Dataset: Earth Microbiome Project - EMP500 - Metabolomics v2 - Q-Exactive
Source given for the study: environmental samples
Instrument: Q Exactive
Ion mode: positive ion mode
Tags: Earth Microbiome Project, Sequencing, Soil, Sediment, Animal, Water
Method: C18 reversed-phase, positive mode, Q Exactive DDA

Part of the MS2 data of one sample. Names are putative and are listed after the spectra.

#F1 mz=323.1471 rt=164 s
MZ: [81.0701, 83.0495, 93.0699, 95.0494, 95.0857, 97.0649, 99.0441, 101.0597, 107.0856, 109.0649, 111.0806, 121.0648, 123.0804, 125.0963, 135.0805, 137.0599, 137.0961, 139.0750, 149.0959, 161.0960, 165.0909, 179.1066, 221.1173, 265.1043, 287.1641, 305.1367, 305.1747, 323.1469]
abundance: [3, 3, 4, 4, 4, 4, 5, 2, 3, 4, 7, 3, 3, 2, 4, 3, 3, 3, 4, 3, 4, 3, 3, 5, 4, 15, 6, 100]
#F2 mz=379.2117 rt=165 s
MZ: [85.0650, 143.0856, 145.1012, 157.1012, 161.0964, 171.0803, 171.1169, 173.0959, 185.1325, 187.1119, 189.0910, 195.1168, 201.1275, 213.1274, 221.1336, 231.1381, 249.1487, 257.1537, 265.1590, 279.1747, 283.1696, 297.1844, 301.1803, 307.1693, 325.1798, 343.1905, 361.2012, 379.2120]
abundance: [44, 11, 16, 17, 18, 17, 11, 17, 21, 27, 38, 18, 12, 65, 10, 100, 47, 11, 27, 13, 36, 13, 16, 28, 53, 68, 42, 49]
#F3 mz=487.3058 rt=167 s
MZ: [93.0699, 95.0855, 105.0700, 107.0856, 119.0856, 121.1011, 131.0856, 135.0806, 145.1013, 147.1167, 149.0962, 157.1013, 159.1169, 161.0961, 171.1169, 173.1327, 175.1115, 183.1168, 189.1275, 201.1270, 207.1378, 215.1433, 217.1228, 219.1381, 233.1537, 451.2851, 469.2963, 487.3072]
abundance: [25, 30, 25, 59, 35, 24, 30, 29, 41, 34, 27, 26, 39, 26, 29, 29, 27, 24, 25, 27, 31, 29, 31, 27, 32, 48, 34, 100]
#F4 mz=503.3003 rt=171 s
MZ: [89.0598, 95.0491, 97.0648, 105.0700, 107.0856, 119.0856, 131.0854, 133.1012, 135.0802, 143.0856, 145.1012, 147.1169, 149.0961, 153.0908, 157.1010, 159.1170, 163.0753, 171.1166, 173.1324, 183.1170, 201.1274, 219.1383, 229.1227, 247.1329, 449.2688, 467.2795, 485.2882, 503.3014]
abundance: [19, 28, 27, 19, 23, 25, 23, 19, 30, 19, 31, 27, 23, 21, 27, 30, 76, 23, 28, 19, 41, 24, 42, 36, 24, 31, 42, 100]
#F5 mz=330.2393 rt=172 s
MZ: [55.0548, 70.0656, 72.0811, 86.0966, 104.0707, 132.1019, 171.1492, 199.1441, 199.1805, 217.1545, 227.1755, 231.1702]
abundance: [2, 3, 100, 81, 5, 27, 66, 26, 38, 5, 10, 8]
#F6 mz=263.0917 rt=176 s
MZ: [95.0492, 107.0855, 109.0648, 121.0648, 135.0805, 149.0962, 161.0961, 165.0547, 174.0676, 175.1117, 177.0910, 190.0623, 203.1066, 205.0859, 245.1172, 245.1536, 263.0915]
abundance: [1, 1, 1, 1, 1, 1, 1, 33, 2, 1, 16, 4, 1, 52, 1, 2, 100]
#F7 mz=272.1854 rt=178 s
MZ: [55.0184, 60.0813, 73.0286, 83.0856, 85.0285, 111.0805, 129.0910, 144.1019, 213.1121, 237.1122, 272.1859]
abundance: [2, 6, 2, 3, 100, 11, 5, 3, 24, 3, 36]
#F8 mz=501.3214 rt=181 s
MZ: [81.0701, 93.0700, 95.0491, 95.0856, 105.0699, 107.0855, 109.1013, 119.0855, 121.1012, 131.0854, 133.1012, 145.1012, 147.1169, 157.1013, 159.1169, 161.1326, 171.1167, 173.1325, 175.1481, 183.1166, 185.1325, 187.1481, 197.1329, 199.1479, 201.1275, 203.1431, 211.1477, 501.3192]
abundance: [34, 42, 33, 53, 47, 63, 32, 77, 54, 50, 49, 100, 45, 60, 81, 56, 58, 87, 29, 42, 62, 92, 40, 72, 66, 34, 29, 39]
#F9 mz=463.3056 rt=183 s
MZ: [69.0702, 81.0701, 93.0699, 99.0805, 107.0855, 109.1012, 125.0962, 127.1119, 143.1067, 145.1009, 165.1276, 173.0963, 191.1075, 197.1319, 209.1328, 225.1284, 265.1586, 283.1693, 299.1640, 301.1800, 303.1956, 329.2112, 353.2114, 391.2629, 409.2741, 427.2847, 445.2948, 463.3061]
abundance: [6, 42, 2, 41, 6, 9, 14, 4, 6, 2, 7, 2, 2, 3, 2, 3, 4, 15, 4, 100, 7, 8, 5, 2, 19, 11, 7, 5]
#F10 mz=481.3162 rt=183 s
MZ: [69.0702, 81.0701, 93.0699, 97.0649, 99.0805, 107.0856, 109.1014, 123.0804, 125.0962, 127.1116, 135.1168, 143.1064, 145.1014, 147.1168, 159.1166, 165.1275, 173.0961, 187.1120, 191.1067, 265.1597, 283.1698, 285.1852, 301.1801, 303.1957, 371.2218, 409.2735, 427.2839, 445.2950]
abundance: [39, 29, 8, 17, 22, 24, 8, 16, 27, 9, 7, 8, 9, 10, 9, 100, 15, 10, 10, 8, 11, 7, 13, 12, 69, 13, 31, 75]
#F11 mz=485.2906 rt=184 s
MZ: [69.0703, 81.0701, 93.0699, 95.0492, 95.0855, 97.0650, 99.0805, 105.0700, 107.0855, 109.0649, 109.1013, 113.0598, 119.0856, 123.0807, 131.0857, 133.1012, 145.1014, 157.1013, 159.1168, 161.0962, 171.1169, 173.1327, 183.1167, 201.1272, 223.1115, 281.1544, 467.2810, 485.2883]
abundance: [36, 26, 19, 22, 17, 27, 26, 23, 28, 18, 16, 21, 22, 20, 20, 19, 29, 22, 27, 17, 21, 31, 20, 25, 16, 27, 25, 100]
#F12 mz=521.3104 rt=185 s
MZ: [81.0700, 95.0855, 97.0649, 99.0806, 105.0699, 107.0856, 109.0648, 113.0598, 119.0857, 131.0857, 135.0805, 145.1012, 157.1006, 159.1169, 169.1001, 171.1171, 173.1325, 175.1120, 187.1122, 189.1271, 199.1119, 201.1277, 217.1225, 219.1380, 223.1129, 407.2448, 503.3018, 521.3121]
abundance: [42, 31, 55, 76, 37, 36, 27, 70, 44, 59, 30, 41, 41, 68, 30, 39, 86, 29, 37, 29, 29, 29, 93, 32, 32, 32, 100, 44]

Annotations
F1 (323.1471): Ion C15H24NaO6+, likely [M+Na]+ of C15H24O6; structure open.
Peak assignments: 323.1469 = precursor; 305.1367 = C15H22NaO5+ loss of H2O; 265.1043 = C12H18NaO5+ loss of C3H6O; 221.1173 = C13H17O3+; 179.1066 = C11H15O2+; 165.0909 = C10H13O2+; 161.0960 = C11H13O+; 149.0959 = C10H13O+; 139.0750 = C8H11O2+; 137.0961 = C9H13O+; 137.0599 = C8H9O2+; 135.0805 = C9H11O+; 125.0963 = C8H13O+; 123.0804 = C8H11O+; 121.0648 = C8H9O+; 111.0806 = C7H11O+; 109.0649 = C7H9O+; 107.0856 = C8H11+; 101.0597 = C5H9O2+; 99.0441 = C5H7O2+; 97.0649 = C6H9O+; 95.0857 = C7H11+; 95.0494 = C6H7O+; 93.0699 = C7H9+; 83.0495 = C5H7O+; 81.0701 = C6H9+
F2 (379.2117): Composition C21H31O6+; not identified further. Likely class: Steroids and steroid derivatives. Confidence 1.00.
Peak assignments: 379.2120 = precursor; 361.2012 = C21H29O5+ loss of H2O; 343.1905 = C21H27O4+ loss of 2 H2O; 325.1798 = C21H25O3+ loss of 3 H2O; 307.1693 = C21H23O2+ loss of H8O4; 301.1803 = C19H25O3+ loss of C2H6O3; 297.1844 = C20H25O2+ loss of CH6O4; 283.1696 = C19H23O2+ loss of C2H8O4; 279.1747 = C20H23O+; 265.1590 = C19H21O+; 257.1537 = C17H21O2+; 249.1487 = C15H21O3+; 231.1381 = C15H19O2+; 213.1274 = C15H17O+; 201.1275 = C14H17O+; 195.1168 = C15H15+; 189.0910 = C12H13O2+; 187.1119 = C13H15O+; 185.1325 = C14H17+; 173.0959 = C12H13O+; 171.1169 = C13H15+; 171.0803 = C12H11O+; 161.0964 = C11H13O+; 157.1012 = C12H13+; 143.0856 = C11H11+; 85.0650 = C5H9O+
F3 (487.3058): Composition C29H43O6+; not identified further. Confidence 0.98.
Peak assignments: 487.3072 = precursor; 469.2963 = C29H41O5+ loss of H2O; 451.2851 = C29H39O4+ loss of 2 H2O; 233.1537 = C15H21O2+; 219.1381 = C14H19O2+; 217.1228 = C14H17O2+; 215.1433 = C15H19O+; 207.1378 = C13H19O2+; 201.1270 = C14H17O+; 189.1275 = C13H17O+; 183.1168 = C14H15+; 175.1115 = C12H15O+; 171.1169 = C13H15+; 161.0961 = C11H13O+; 157.1013 = C12H13+; 149.0962 = C10H13O+; 135.0806 = C9H11O+; 119.0856 = C9H11+; 107.0856 = C8H11+; 105.0700 = C8H9+; 95.0855 = C7H11+; 93.0699 = C7H9+
F4 (503.3003): Composition C29H43O7+; not identified further. Confidence 0.90.
Structure candidates for C29H42O7 [M+H]+, most likely first: 0.40 Spirofungin A, CC(C=CC(O)C(C)C=CC(=O)O)=CCC1OC2(CCC(C)C(C=CC(C)=CC(=O)O)O2)CCC1C; 0.08 C=C1CC(C)CC2CCC(CC=CC(=O)OC(C(O)C=CC3CC(C)=CCO3)CC3OC3C(O)C1)O2; 0.04 C=C1CC(C)CC2CC=CC(CC=CC(=O)OC(C(O)C=CC3CCCCO3)CC3OC3C(O)C1)O2; 0.48 other
Peak assignments: 503.3014 = precursor; 467.2795 = C29H39O5+ loss of 2 H2O; 449.2688 = C29H37O4+ loss of 3 H2O; 247.1329 = C15H19O3+; 229.1227 = C15H17O2+; 219.1383 = C14H19O2+; 201.1274 = C14H17O+; 183.1170 = C14H15+; 171.1166 = C13H15+; 163.0753 = C10H11O2+; 157.1010 = C12H13+; 153.0908 = C9H13O2+; 149.0961 = C10H13O+; 143.0856 = C11H11+; 135.0802 = C9H11O+; 119.0856 = C9H11+; 107.0856 = C8H11+; 105.0700 = C8H9+; 97.0648 = C6H9O+; 95.0491 = C6H7O+
F5 (330.2393): Ion C16H32N3O4+, likely [M+H]+ of C16H31N3O4; structure open.
Peak assignments: 231.1702 = C11H23N2O3+ loss of C5H9NO; 227.1755 = C12H23N2O2+; 217.1545 = C10H21N2O3+; 199.1805 = C11H23N2O+; 199.1441 = C10H19N2O2+; 171.1492 = C9H19N2O+; 132.1019 = C6H14NO2+; 104.0707 = C4H10NO2+; 86.0966 = C5H12N+; 72.0811 = C4H10N+
F6 (263.0917): Composition C14H15O5+; not identified further. Confidence 0.99.
Structure candidates for C14H14O5 [M+H]+, most likely first: 0.15 6-(3,4-dimethoxyphenyl)-4-methoxypyran-2-one, COc1cc(-c2ccc(OC)c(OC)c2)oc(=O)c1; 0.05 6-(3,4-dimethoxyphenyl)-4-hydroxy-3-methylpyran-2-one, COc1ccc(-c2cc(O)c(C)c(=O)o2)cc1OC; 0.80 other
Peak assignments: 263.0915 = precursor; 205.0859 = C12H13O3+ loss of C2H2O2; 177.0910 = C11H13O2+ loss of C3H2O3; 165.0547 = C9H9O3+ loss of C5H6O2
F7 (272.1854): [M+H]+ of CAR 7:1, C14H25NO4 (rule-based lipid annotation).
Peak assignments: 272.1859 = precursor; 213.1121 = C11H17O4+ loss of C3H9N; 129.0910 = C7H13O2+; 111.0805 = C7H11O+; 85.0285 = C4H5O2+; 60.0813 = C3H10N+
F8 (501.3214): Composition C30H45O6+; not identified further. Confidence 1.00.
Peak assignments: 501.3192 = precursor; 211.1477 = C16H19+; 203.1431 = C14H19O+; 201.1275 = C14H17O+; 199.1479 = C15H19+; 197.1329 = C15H17+; 187.1481 = C14H19+; 185.1325 = C14H17+; 183.1166 = C14H15+; 175.1481 = C13H19+; 171.1167 = C13H15+; 157.1013 = C12H13+; 119.0855 = C9H11+; 109.1013 = C8H13+; 107.0855 = C8H11+; 105.0699 = C8H9+; 95.0856 = C7H11+; 95.0491 = C6H7O+; 93.0700 = C7H9+; 81.0701 = C6H9+
F9 (463.3056): C27H44O7, seen as [M+H-H2O]+. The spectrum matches Ecdysterone, CC(C)(O)CCC(O)C(C)(O)C1CCC2(O)C3=CC(=O)C4CC(O)C(O)CC4(C)C3CCC12C (MSI level 2). (Lipids and lipid-like molecules > Steroids and steroid derivatives).
Peak assignments: 463.3061 = precursor; 445.2948 = C27H41O5+ loss of H2O; 427.2847 = C27H39O4+ loss of 2 H2O; 409.2741 = C27H37O3+ loss of 3 H2O; 329.2112 = C21H29O3+; 303.1956 = C19H27O3+; 301.1800 = C19H25O3+; 225.1284 = C16H17O+; 197.1319 = C15H17+; 173.0963 = C12H13O+; 143.1067 = C8H15O2+; 127.1119 = C8H15O+; 125.0962 = C8H13O+; 109.1012 = C8H13+; 107.0855 = C8H11+; 99.0805 = C6H11O+; 93.0699 = C7H9+; 81.0701 = C6H9+; 69.0702 = C5H9+
F10 (481.3162): Neutral formula C27H44O7 ([M+H]+); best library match Ecdysterone, SMILES CC(C)(O)CCC(O)C(C)(O)C1CCC2(O)C3=CC(=O)C4CC(O)C(O)CC4(C)C3CCC12C. The spectrum does not separate it from CC(C)(O)CCC(O)C(C)(O)C1CCC2(O)C3=C(CCC12C)C1(C)CC(O)C(O)CC1C(=O)C3. Class: Steroids and steroid derivatives.
Peak assignments: 445.2950 = C27H41O5+ loss of 2 H2O; 427.2839 = C27H39O4+ loss of 3 H2O; 409.2735 = C27H37O3+ loss of H8O4; 303.1957 = C19H27O3+; 191.1067 = C12H15O2+; 173.0961 = C12H13O+; 165.1275 = C11H17O+; 143.1064 = C8H15O2+; 127.1116 = C8H15O+; 125.0962 = C8H13O+; 123.0804 = C8H11O+; 107.0856 = C8H11+; 99.0805 = C6H11O+; 97.0649 = C6H9O+; 93.0699 = C7H9+; 81.0701 = C6H9+; 69.0702 = C5H9+
F11 (485.2906): Composition C29H41O6+; not identified further. Confidence 0.99.
Peak assignments: 485.2883 = precursor; 281.1544 = C19H21O2+; 223.1115 = C16H15O+; 201.1272 = C14H17O+; 183.1167 = C14H15+; 171.1169 = C13H15+; 161.0962 = C11H13O+; 157.1013 = C12H13+; 123.0807 = C8H11O+; 119.0856 = C9H11+; 113.0598 = C6H9O2+; 109.1013 = C8H13+; 109.0649 = C7H9O+; 107.0855 = C8H11+; 105.0700 = C8H9+; 99.0805 = C6H11O+; 97.0650 = C6H9O+; 95.0855 = C7H11+; 95.0492 = C6H7O+; 93.0699 = C7H9+; 81.0701 = C6H9+; 69.0703 = C5H9+
F12 (521.3104): Best ion formula, uncertain: C29H45O8+. Another ion of the same compound would help confirm this.
Peak assignments: 521.3121 = precursor; 503.3018 = C29H43O7+ loss of H2O; 219.1380 = C14H19O2+; 217.1225 = C14H17O2+; 201.1277 = C14H17O+; 199.1119 = C14H15O+; 189.1271 = C13H17O+; 187.1122 = C13H15O+; 175.1120 = C12H15O+; 171.1171 = C13H15+; 157.1006 = C12H13+; 135.0805 = C9H11O+; 119.0857 = C9H11+; 113.0598 = C6H9O2+; 109.0648 = C7H9O+; 107.0856 = C8H11+; 105.0699 = C8H9+; 99.0806 = C6H11O+; 97.0649 = C6H9O+; 95.0855 = C7H11+; 81.0700 = C6H9+
